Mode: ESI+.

spec = Spectrum(id="F1", z="1+", prec_mz=697.2216, peak_mz=[62.0556, 85.0282, 103.0543, 113.0227, 131.0347, 131.0492, 163.0664, 197.0407, 199.7625, 214.2029, 223.0880, 229.0748, 387.0948, 420.0945, 449.1315, 464.9345, 503.1781, 521.1884, 565.8254], rel=[4, 11, 35, 5, 7, 58, 8, 42, 4, 5, 17, 6, 11, 8, 100, 7, 42, 84, 5], annotation=["", "C4H5O2+", "C8H7+", "C5H5O3+", "C5H7O4+", "C9H7O+", "C9H8FN2+", "", "", "", "", "", "", "", "C22H20F3N2O5+", "", "", "", ""])
Assignment: C32H36F3N2O12+; most likely C32H35F3N2O12 as [M+H]+. No structure assigned. Likely class: Indoles and derivatives. It comes off at 6.1 min.
Ranked candidates for C32H35F3N2O12 [M+H]+: CC(C)(CO)c1cc2cc(NC(=O)C3(c4ccc5c(c4)OC(F)(F)O5)CC3)c(F)cc2n1CC(O)COC1OC(C(=O)O)C(O)C(O)C1O (in silico), p=7% | CC(C)(COC1OC(C(=O)O)C(O)C(O)C1O)c1cc2cc(NC(=O)C3(c4ccc5c(c4)OC(F)(F)O5)CC3)c(F)cc2n1CC(O)CO (in silico), p=7% | something else, p=86%

spec = Spectrum(id="F2", z="1+", prec_mz=318.2640, peak_mz=[57.0701, 60.0446, 73.0284, 88.0756, 104.0706, 116.0706, 150.0758, 215.0771, 242.0540, 270.2425, 283.8861, 318.2635], rel=[13, 15, 90, 6, 6, 10, 4, 4, 4, 15, 5, 100], annotation=["C4H9+", "C2H6NO+", "C3H5O2+", "C4H10NO+", "C4H10NO2+", "C5H10NO2+", "C5H12NO4+", "", "", "C16H32NO2+ loss of CH4O2", "", "precursor"])
Assignment: Best ion formula, uncertain: C17H36NO4+. It comes off at 6.1 min.

spec = Spectrum(id="F3", z="1+", prec_mz=272.2586, peak_mz=[55.0545, 56.0498, 57.0701, 58.0653, 60.0446, 67.0543, 69.0699, 79.0542, 81.0697, 82.0651, 83.0855, 93.0697, 95.0855, 96.0804, 97.1009, 109.1012, 121.1012, 183.1744, 224.2369, 231.2503, 236.2375, 254.2475], rel=[10, 13, 6, 3, 2, 10, 11, 5, 9, 5, 6, 4, 7, 2, 3, 3, 2, 2, 10, 2, 6, 100], annotation=["C4H7+", "C3H6N+", "C4H9+", "", "", "C5H7+", "C5H9+", "C6H7+", "C6H9+", "C5H8N+", "C6H11+", "C7H9+", "C7H11+", "C6H10N+", "C7H13+", "C8H13+", "C9H13+", "", "C15H30N+ loss of CH4O2", "", "C16H30N+ loss of 2 H2O", "C16H32NO+ loss of H2O"])
Assignment: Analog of 1-(hydroxyamino)pentadecan-2-ol (CCCCCCCCCCCCCC(O)CNO); mass difference +12.0000, +C. 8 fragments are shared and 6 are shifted. Ion C16H34NO2+, neutral C16H33NO2. Treat the relationship as a lead only. It comes off at 6.2 min.

spec = Spectrum(id="F4", z="1+", prec_mz=254.2479, peak_mz=[55.0545, 56.0497, 57.0701, 58.0288, 60.0446, 67.0544, 69.0699, 71.0856, 79.0541, 81.0698, 82.0650, 83.0856, 87.0439, 93.0698, 95.0855, 96.0808, 109.1015, 121.1017, 224.2380, 236.2370, 243.7918, 254.2475], rel=[15, 17, 8, 2, 3, 9, 12, 3, 8, 6, 6, 10, 3, 7, 8, 4, 4, 5, 13, 6, 2, 100], annotation=["C4H7+", "C3H6N+", "C4H9+", "C2H4NO+", "C2H6NO+", "C5H7+", "C5H9+", "C5H11+", "C6H7+", "C6H9+", "C5H8N+", "C6H11+", "", "C7H9+", "C7H11+", "C6H10N+", "C8H13+", "C9H13+", "C15H30N+ loss of CH2O", "C16H30N+ loss of H2O", "", "precursor"])
Assignment: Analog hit: SPB 18:1;O2 | [M+H-H2O]+ | delta -28.0313 | -C2H4. (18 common, 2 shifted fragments) That gives C16H32NO+. Treat the relationship as a lead only. Possibly an in-source product of F3. It comes off at 6.2 min.

spec = Spectrum(id="F5", z="1+", prec_mz=450.3216, peak_mz=[76.0392, 81.0699, 93.0700, 95.0856, 105.0696, 107.0858, 109.1011, 119.0854, 121.1012, 135.1168, 147.1162, 149.1327, 158.0818, 159.1167, 163.1123, 175.1478, 201.1645, 215.1807, 321.2580, 339.2664, 414.3002, 432.3111], rel=[20, 12, 10, 9, 13, 12, 7, 8, 8, 9, 6, 8, 13, 10, 6, 10, 8, 7, 9, 8, 100, 7], annotation=["C2H6NO2+", "C6H9+", "C7H9+", "C7H11+", "C8H9+", "C8H11+", "C8H13+", "C9H11+", "C9H13+", "C10H15+", "C11H15+", "C11H17+", "C7H12NO3+", "C12H15+", "C11H15O+", "C13H19+", "C15H21+", "", "C24H33+", "", "C26H40NO3+ loss of 2 H2O", "C26H42NO4+ loss of H2O"])
Assignment: Glycoursodeoxycholic acid, C26H43NO5, [M+H]+, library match (level 2). SMILES CC(CCC(=O)NCC(=O)O)C1CCC2C3C(O)CC4CC(O)CCC4(C)C3CCC12C The spectrum does not separate it from glycodeoxycholic acid (CC(CCC(=O)NCC(=O)O)C1CCC2C3CCC4CC(O)CCC4(C)C3CC(O)C12C). Belongs to Steroids and steroid derivatives. It comes off at 6.2 min.

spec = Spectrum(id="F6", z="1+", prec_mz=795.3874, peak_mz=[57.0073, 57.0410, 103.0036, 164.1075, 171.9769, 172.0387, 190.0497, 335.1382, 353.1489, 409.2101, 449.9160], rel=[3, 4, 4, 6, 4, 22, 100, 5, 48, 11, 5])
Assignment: No annotation. It comes off at 6.2 min.

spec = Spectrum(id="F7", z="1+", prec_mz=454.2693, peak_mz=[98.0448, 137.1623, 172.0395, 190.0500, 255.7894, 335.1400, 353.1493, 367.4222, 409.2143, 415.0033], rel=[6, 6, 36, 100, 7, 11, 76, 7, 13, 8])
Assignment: No annotation. It comes off at 6.3 min.

spec = Spectrum(id="F8", z="1+", prec_mz=315.3009, peak_mz=[55.0545, 57.0701, 58.0654, 67.0543, 69.0699, 70.0652, 71.0855, 81.0700, 87.0915, 88.0757, 93.0701, 95.0855, 97.1013, 111.1166, 121.1012, 139.1117, 203.1277, 259.1893, 268.2633, 297.2898, 298.2739, 315.3005], rel=[4, 14, 32, 4, 9, 100, 8, 6, 3, 26, 5, 5, 5, 3, 11, 11, 19, 9, 99, 93, 9, 23], annotation=["C4H7+", "C4H9+", "C3H8N+", "", "C5H9+", "C4H8N+", "C5H11+", "C6H9+", "", "C4H10NO+", "C7H9+", "C7H11+", "C7H13+", "", "C9H13+", "C9H15O+", "", "", "C17H34NO+ loss of CH5NO", "C18H37N2O+ loss of H2O", "C18H36NO2+ loss of NH3", "precursor"])
Assignment: C18H39N2O2+; most likely C18H38N2O2 as [M+H]+. No structure assigned. It comes off at 6.3 min.

spec = Spectrum(id="F9", z="1+", prec_mz=286.2742, peak_mz=[55.0545, 56.0497, 57.0702, 60.0446, 67.0542, 69.0699, 71.0855, 79.0542, 81.0699, 82.0651, 83.0854, 93.0699, 95.0855, 96.0804, 97.1012, 107.0851, 201.0539, 235.8939, 238.2529, 250.2524, 263.8906, 268.2631], rel=[11, 16, 8, 3, 11, 13, 3, 7, 9, 6, 6, 4, 8, 3, 3, 2, 4, 2, 13, 8, 3, 100], annotation=["C4H7+", "C3H6N+", "C4H9+", "", "C5H7+", "C5H9+", "", "C6H7+", "C6H9+", "C5H8N+", "C6H11+", "", "C7H11+", "", "", "", "", "", "C16H32N+ loss of CH4O2", "C17H32N+ loss of 2 H2O", "", "C17H34NO+ loss of H2O"])
Assignment: C17H36NO2+; most likely C17H35NO2 as [M+H]+. No structure assigned. Likely class: Organooxygen compounds. It comes off at 6.4 min.

spec = Spectrum(id="F10", z="1+", prec_mz=314.1387, peak_mz=[131.1225, 153.1667, 184.1121, 212.1074, 268.0964, 286.1069], rel=[3, 3, 5, 15, 100, 13], annotation=["", "", "C13H14N+", "C14H14NO+", "C16H14NO3+ loss of C2H6O", "C16H16NO4+ loss of C2H4"])
Assignment: Coumarin 314, CCOC(=O)c1cc2cc3c4c(c2oc1=O)CCCN4CCC3; C18H19NO4, [M+H]+. No standard was run. Likely class: Coumarins and derivatives. It comes off at 6.5 min.
Ranked candidates for C18H19NO4 [M+H]+: Coumarin 314, CCOC(=O)c1cc2cc3c4c(c2oc1=O)CCCN4CCC3, p=90% | something else, p=10%

spec = Spectrum(id="F11", z="1+", prec_mz=664.4053, peak_mz=[81.0698, 85.0285, 93.0699, 95.0855, 105.0698, 107.0855, 109.1012, 119.0852, 121.1010, 123.1166, 133.1005, 135.1170, 149.0961, 149.1322, 161.1327, 175.1479, 189.1637, 217.1582, 407.3301, 435.3252, 453.3356, 647.3782], rel=[5, 4, 5, 10, 4, 9, 5, 5, 9, 5, 5, 5, 3, 4, 4, 4, 6, 6, 4, 4, 100, 18], annotation=["C6H9+", "", "C7H9+", "C7H11+", "", "C8H11+", "C8H13+", "C9H11+", "C9H13+", "", "C10H13+", "C10H15+", "C10H13O+", "C11H17+", "", "C13H19+", "C14H21+", "C15H21O+", "C29H43O+", "", "C30H45O3+", "C36H55O10+ loss of NH3"])
Assignment: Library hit: Monoglucuronylglycyrrhetinic acid; C36H54O10; [M+NH4]+; CC1(C(=O)O)CCC2(C)CCC3(C)C(=CC(=O)C4C5(C)CCC(OC6OC(C(=O)O)C(O)C(O)C6O)C(C)(C)C5CCC43C)C2C1. No standard was run, so an isomer is possible. It comes off at 6.5 min.

spec = Spectrum(id="F12", z="1+", prec_mz=329.3163, peak_mz=[57.0700, 58.0653, 70.0652, 71.0854, 85.1010, 88.0757, 95.0853, 98.9842, 137.9848, 203.0826, 205.8548, 274.2834, 282.2788, 311.3056, 312.2907, 313.8069, 329.3160], rel=[11, 33, 100, 6, 4, 29, 5, 29, 4, 4, 4, 3, 93, 79, 9, 4, 23], annotation=["C4H9+", "C3H8N+", "C4H8N+", "C5H11+", "", "C4H10NO+", "C7H11+", "", "", "", "", "", "C18H36NO+ loss of CH5NO", "C19H39N2O+ loss of H2O", "C19H38NO2+ loss of NH3", "", "precursor"])
Assignment: C19H41N2O2+; most likely C19H40N2O2 as [M+H]+. No structure assigned. It comes off at 6.5 min.

spec = Spectrum(id="F13", z="1+", prec_mz=268.2633, peak_mz=[57.0701, 57.0729, 58.8989, 71.0857, 73.0284, 85.1011, 95.0854, 124.8971, 231.7595, 238.2816, 242.1270, 268.2630], rel=[18, 3, 4, 11, 4, 6, 5, 4, 4, 4, 4, 100], annotation=["C4H9+", "", "", "C5H11+", "", "C6H13+", "C7H11+", "", "", "", "", "precursor"])
Assignment: Ion formula C17H34NO+; adduct and structure open. It comes off at 6.8 min.

spec = Spectrum(id="F14", z="1+", prec_mz=343.3319, peak_mz=[57.0701, 58.0654, 68.0495, 70.0652, 71.0855, 81.0698, 85.1011, 87.0918, 88.0757, 95.0855, 105.1024, 296.2946, 325.3210, 326.3046, 343.3315], rel=[12, 35, 2, 100, 7, 2, 4, 3, 28, 3, 2, 88, 85, 8, 26], annotation=["C4H9+", "C3H8N+", "", "C4H8N+", "C5H11+", "", "", "", "C4H10NO+", "", "", "C19H38NO+ loss of CH5NO", "C20H41N2O+ loss of H2O", "C20H40NO2+ loss of NH3", "precursor"])
Assignment: C20H43N2O2+; most likely C20H42N2O2 as [M+H]+. No structure assigned. It comes off at 6.8 min.

spec = Spectrum(id="F15", z="1+", prec_mz=398.3265, peak_mz=[57.0338, 60.0810, 85.0284, 339.2505, 398.3261], rel=[2, 11, 100, 3, 44], annotation=["", "C3H10N+", "C4H5O2+", "", "precursor"])
Assignment: acylcarnitine; CAR 16:1; C23H43NO4; [M+H]+. It comes off at 6.8 min.

spec = Spectrum(id="F16", z="1+", prec_mz=326.1751, peak_mz=[55.0545, 66.0465, 67.0542, 70.0652, 71.0730, 72.0808, 98.0601, 103.0543, 124.0757, 131.0492, 135.0439, 136.0760, 150.0914, 161.0598, 165.1148, 227.1065, 255.1015, 326.1747], rel=[13, 2, 2, 12, 2, 9, 100, 26, 4, 62, 3, 3, 13, 18, 42, 5, 3, 79], annotation=["C4H7+", "", "", "C4H8N+", "", "C4H10N+", "C5H8NO+", "C8H7+", "", "C9H7O+", "", "", "C9H12NO+", "C10H9O2+", "C10H15NO+•", "C15H15O2+ loss of C5H9NO", "", "precursor"])
Assignment: Ion formula C20H24NO3+; adduct and structure open. Likely class: Benzodioxoles. It comes off at 6.8 min.

spec = Spectrum(id="F17", z="1+", prec_mz=314.3055, peak_mz=[50.0443, 51.9092, 55.0544, 56.0498, 57.0701, 61.9382, 67.0542, 69.0700, 71.0856, 81.0699, 95.0860, 99.0574, 149.0592, 255.2320, 266.2853, 278.2884, 296.2945, 314.3056], rel=[4, 5, 8, 13, 17, 5, 9, 9, 8, 10, 9, 6, 13, 52, 7, 8, 100, 21], annotation=["", "", "C4H7+", "C3H6N+", "C4H9+", "", "C5H7+", "C5H9+", "C5H11+", "C6H9+", "C7H11+", "", "", "C16H31O2+ loss of C3H9N", "C18H36N+ loss of CH4O2", "", "C19H38NO+ loss of H2O", "precursor"])
Assignment: C19H40NO2+; most likely C19H39NO2 as [M+H]+. No structure assigned. It comes off at 6.8 min.

spec = Spectrum(id="F18", z="1+", prec_mz=501.1921, peak_mz=[57.0338, 91.0542, 93.0698, 105.0700, 107.0856, 109.1009, 119.0857, 121.0649, 135.0804, 171.0806, 179.0864, 185.0596, 205.0660, 251.1426, 260.1186, 265.1583, 275.1429, 293.1534, 295.1493, 313.1593, 359.2565, 361.1426], rel=[13, 21, 12, 15, 30, 22, 17, 59, 12, 29, 16, 13, 60, 13, 23, 35, 65, 100, 30, 58, 15, 15], annotation=["C3H5O+", "C7H7+", "C7H9+", "C8H9+", "C8H11+", "C8H13+", "C9H11+", "C8H9O+", "C9H11O+", "C12H11O+", "", "C12H9O2+", "C12H10FO2+", "C18H19O+", "C19H16O+•", "C19H21O+", "C20H19O+", "", "", "", "", ""])
Assignment: [M+H]+, C25H31F3O5S, C(=O)(CC)OC1(C(=O)SCF)C(C)CC2C3CC(F)C4=CC(=O)C=CC4(C)C3(F)C(O)CC21C, Fluticasone propionate [level 2]. Belongs to Lipids and lipid-like molecules / Steroids and steroid derivatives. It comes off at 6.9 min.

spec = Spectrum(id="F19", z="1+", prec_mz=542.3243, peak_mz=[60.0809, 86.0963, 98.9841, 104.1070, 124.9998, 184.0733, 300.6936, 462.9508, 542.3263], rel=[5, 24, 3, 4, 20, 100, 2, 2, 3], annotation=["C3H10N+", "C5H12N+", "", "", "C2H6O4P+", "C5H15NO4P+", "", "", "precursor"])
Assignment: Level 3: LPC 20:5 | C28H48NO7P | [M+H]+. It comes off at 6.9 min.

spec = Spectrum(id="F20", z="1+", prec_mz=424.3419, peak_mz=[55.0545, 60.0783, 60.0810, 63.9581, 67.0542, 68.0766, 69.0700, 81.0700, 83.0855, 85.0284, 95.0854, 97.1009, 107.0850, 109.1014, 135.0105, 152.0375, 316.3936, 347.7808, 387.7438, 424.3409], rel=[8, 4, 18, 4, 5, 5, 7, 11, 9, 100, 6, 5, 5, 5, 6, 6, 5, 5, 6, 78], annotation=["C4H7+", "", "C3H10N+", "", "C5H7+", "", "C5H9+", "C6H9+", "C6H11+", "C4H5O2+", "C7H11+", "C7H13+", "C8H11+", "C8H13+", "", "", "", "", "", "precursor"])
Assignment: Ion formula C25H46NO4+; adduct and structure open. Likely class: Fatty Acyls. It comes off at 7.0 min.

spec = Spectrum(id="F21", z="1+", prec_mz=254.2115, peak_mz=[51.0515, 55.0546, 57.0044, 57.0701, 67.0542, 71.0855, 73.0291, 83.0854, 85.1011, 88.9239, 95.0854, 109.1011, 183.1752, 193.9441, 205.1868, 229.8442, 230.8156, 254.2107], rel=[5, 6, 6, 51, 9, 29, 6, 9, 15, 6, 22, 14, 11, 7, 7, 7, 6, 100], annotation=["", "C4H7+", "", "C4H9+", "C5H7+", "C5H11+", "C3H5O2+", "C6H11+", "C6H13+", "", "C7H11+", "C8H13+", "C12H23O+ loss of C3H5NO", "", "", "", "", "precursor"])
Assignment: Ion formula C15H28NO2+; adduct and structure open. It comes off at 7.0 min.

spec = Spectrum(id="F22", z="1+", prec_mz=328.3213, peak_mz=[53.9918, 55.0545, 56.0497, 57.0701, 67.0543, 69.0699, 76.0207, 79.0544, 81.0697, 83.0855, 98.9842, 99.0444, 280.2992, 292.3005, 310.3100], rel=[5, 14, 17, 6, 12, 7, 4, 5, 7, 8, 14, 5, 10, 8, 100], annotation=["", "C4H7+", "C3H6N+", "C4H9+", "C5H7+", "C5H9+", "", "C6H7+", "C6H9+", "C6H11+", "", "C5H7O2+", "C19H38N+ loss of CH4O2", "C20H38N+ loss of 2 H2O", "C20H40NO+ loss of H2O"])
Assignment: C20H42NO2+; most likely C20H41NO2 as [M+H]+. No structure assigned. It comes off at 7.1 min.

spec = Spectrum(id="F23", z="1+", prec_mz=408.2929, peak_mz=[55.0545, 58.9952, 67.0543, 69.0699, 76.0215, 79.0544, 81.0699, 86.9899, 93.0699, 95.0855, 97.1012, 105.0698, 107.0856, 109.1013, 119.0160, 121.1011, 123.1168, 135.1168, 136.0427, 137.1323, 149.1322, 163.1486], rel=[9, 6, 13, 25, 11, 10, 100, 6, 25, 44, 6, 5, 20, 27, 10, 31, 12, 15, 56, 9, 15, 8], annotation=["C4H7+", "C2H3S+", "C5H7+", "C5H9+", "C2H6NS+", "C6H7+", "C6H9+", "C3H3OS+", "C7H9+", "C7H11+", "C7H13+", "C8H9+", "C8H11+", "C8H13+", "C4H7O2S+", "C9H13+", "C9H15+", "C10H15+", "C4H10NO2S+", "C10H17+", "C11H17+", "C12H19+"])
Assignment: C24H42NO2S+; most likely C24H41NO2S as [M+H]+. No structure assigned. Likely class: Prenol lipids. It comes off at 7.2 min.
Ranked candidates for C24H41NO2S [M+H]+: COC(=O)C(N)CSCC=C(C)CCC=C(C)CCC=C(C)CCC=C(C)C, p=37% | COC(=O)C(CS)NCC=C(C)CCC=C(C)CCC=C(C)CCC=C(C)C, p=4% | COC(=O)C(N)CSC(C=C(C)CCC=C(C)C)CC=C(C)CCC=C(C)C, p=3% | something else, p=56%

spec = Spectrum(id="F24", z="1+", prec_mz=184.0734, peak_mz=[60.0811, 60.0853, 86.0964, 98.9844, 113.9637, 125.0001, 131.0871, 184.0736], rel=[16, 5, 89, 15, 8, 59, 6, 100], annotation=["C3H10N+", "", "C5H12N+ loss of H3PO4", "H4O4P+ loss of C5H11N", "", "C2H6O4P+ loss of C3H9N", "", "precursor"])
Assignment: Ion formula C5H15NO4P+; adduct and structure open. Possibly formed in the source. It comes off at 7.2 min.

spec = Spectrum(id="F25", z="1+", prec_mz=466.2929, peak_mz=[55.0546, 57.0337, 57.0701, 67.0543, 69.0700, 71.0857, 79.0540, 81.0698, 83.0855, 84.8893, 85.1012, 93.0699, 95.0855, 97.1011, 107.0855, 109.1012, 121.1012, 135.1169, 150.0674, 202.9137, 218.0963, 325.2733], rel=[14, 11, 5, 9, 17, 2, 2, 9, 12, 2, 3, 5, 8, 7, 5, 3, 6, 4, 2, 2, 3, 100], annotation=["C4H7+", "C3H5O+", "C4H9+", "C5H7+", "C5H9+", "", "", "C6H9+", "C6H11+", "", "", "C7H9+", "C7H11+", "C7H13+", "C8H11+", "", "C9H13+", "", "", "", "", "C20H37O3+"])
Assignment: LPE 17:1, C22H44NO7P, [M+H]+; lysophosphatidylethanolamine by its class-specific fragments. It comes off at 7.3 min.

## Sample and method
Source: Homo sapiens
Mass spectrometer: Q Exactive
This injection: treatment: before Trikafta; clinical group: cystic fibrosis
Title: Metabolome Dynamics after Trikafta Administration in Cystic Fibrosis
Keywords: Cystic fibrosis, TRIKAFTA
Accession: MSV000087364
